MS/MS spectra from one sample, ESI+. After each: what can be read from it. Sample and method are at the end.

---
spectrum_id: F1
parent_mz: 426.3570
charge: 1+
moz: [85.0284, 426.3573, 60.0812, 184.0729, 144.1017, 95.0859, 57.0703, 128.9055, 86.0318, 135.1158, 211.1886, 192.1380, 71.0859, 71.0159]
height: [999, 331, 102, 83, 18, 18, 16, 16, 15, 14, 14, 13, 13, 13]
assignment: ["C4H5O2+", "C25H48NO4+ (precursor)", "C3H10N+", null, null, null, null, null, null, null, null, null, null, null]
Assignment: Composition C25H48NO4+; not identified further. Class: Fatty Acyls. Confidence 1.00. Eluted at 6.9 min.

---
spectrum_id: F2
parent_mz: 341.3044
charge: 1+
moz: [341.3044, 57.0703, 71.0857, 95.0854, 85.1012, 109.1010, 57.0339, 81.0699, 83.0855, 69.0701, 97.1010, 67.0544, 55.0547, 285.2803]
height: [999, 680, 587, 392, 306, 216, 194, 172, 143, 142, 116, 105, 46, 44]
assignment: ["C21H41O3+ (precursor)", "C4H9+", "C5H11+", "C7H11+", "C6H13+", "C8H13+", "C3H5O+", "C6H9+", "C6H11+", "C5H9+", "C7H13+", "C5H7+", "C4H7+", null]
Assignment: Composition C21H41O3+; not identified further. Class: Glycerolipids. Possibly formed in the source. Confidence 1.00. Eluted at 6.7 min.

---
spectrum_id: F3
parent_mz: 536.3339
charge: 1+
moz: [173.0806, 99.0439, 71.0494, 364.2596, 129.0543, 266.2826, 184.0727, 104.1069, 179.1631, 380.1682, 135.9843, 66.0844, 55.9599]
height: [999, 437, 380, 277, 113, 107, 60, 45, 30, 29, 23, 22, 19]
assignment: ["C8H13O4+", "C5H7O2+", "C4H7O+", "C18H39NO4P+", "C6H9O3+", null, "C5H15NO4P+", "C5H14NO+", null, null, null, null, null]
Assignment: Composition C26H51NO8P+; not identified further. Class: Glycerophospholipids. Confidence 0.98. Eluted at 6.7 min.

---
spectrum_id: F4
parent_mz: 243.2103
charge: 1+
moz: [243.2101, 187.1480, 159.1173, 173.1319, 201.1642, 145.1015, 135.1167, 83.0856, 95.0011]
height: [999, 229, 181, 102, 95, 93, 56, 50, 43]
assignment: ["C18H27+ (precursor)", "C14H19+ (C4H8 lost)", "C12H15+ (C6H12 lost)", "C13H17+ (C5H10 lost)", "C15H21+ (C3H6 lost)", "C11H13+ (C7H14 lost)", "C10H15+", "C6H11+", null]
Assignment: Composition C18H27+; not identified further. Confidence 0.97. Eluted at 6.9 min.

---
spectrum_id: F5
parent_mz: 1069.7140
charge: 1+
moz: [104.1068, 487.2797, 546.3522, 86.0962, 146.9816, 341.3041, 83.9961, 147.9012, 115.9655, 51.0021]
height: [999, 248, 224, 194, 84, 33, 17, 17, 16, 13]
assignment: ["C5H14NO+", null, null, "C5H12N+", "C2H5NaO4P+", null, null, null, null, null]
Assignment: Composition C52H108N2NaO14P2+; not identified further. Class: Glycerophospholipids. Confidence 0.99. Eluted at 6.9 min.

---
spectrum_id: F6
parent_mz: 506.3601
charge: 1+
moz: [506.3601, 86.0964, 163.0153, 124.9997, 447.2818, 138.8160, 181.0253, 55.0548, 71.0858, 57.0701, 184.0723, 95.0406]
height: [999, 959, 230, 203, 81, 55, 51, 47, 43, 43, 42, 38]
assignment: ["C26H53NO6P+ (precursor)", "C5H12N+", "C5H8O4P+", "C2H6O4P+", null, null, "C5H10O5P+", "C4H7+", "C5H11+", "C4H9+", "C5H15NO4P+", null]
Assignment: Composition C26H53NO6P+; not identified further. Class: Glycerophospholipids. Confidence 1.00. Eluted at 6.9 min.

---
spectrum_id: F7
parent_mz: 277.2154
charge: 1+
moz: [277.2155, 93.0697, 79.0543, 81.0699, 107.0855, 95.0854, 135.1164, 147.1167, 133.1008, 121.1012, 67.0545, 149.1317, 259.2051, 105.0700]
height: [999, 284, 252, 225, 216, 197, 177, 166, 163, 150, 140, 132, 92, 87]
assignment: ["C18H29O2+ (precursor)", "C7H9+", "C6H7+", "C6H9+", "C8H11+", "C7H11+", "C10H15+", "C11H15+", "C10H13+", "C9H13+", "C5H7+", "C11H17+", "C18H27O+ (H2O lost)", "C8H9+"]
Assignment: Composition C18H29O2+; not identified further. Confidence 1.00. Eluted at 6.7 min.

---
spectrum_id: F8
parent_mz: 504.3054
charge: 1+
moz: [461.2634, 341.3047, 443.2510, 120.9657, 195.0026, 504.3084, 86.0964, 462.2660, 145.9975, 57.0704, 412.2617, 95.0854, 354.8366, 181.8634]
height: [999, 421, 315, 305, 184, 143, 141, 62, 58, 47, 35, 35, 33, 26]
assignment: ["C21H43NaO7P+ (C2H5N lost)", "C21H41O3+", "C21H41NaO6P+ (C2H7NO lost)", null, "C3H9NaO6P+", "C23H48NNaO7P+ (precursor)", null, null, "C2H6NNaO3P+", null, null, "C7H11+", null, null]
Assignment: C23H48NO7P, seen as [M+Na]+: LPE 18:0. Class: lysophosphatidylethanolamine. Eluted at 6.8 min.

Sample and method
Sample origin: Mus musculus
MS platform: Q Exactive
Preparation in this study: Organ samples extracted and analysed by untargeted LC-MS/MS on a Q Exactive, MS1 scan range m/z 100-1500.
Material: heart
Sex: female
Dataset: ABX 3D Mouse Plates 22-28
Keywords: 3DMouse
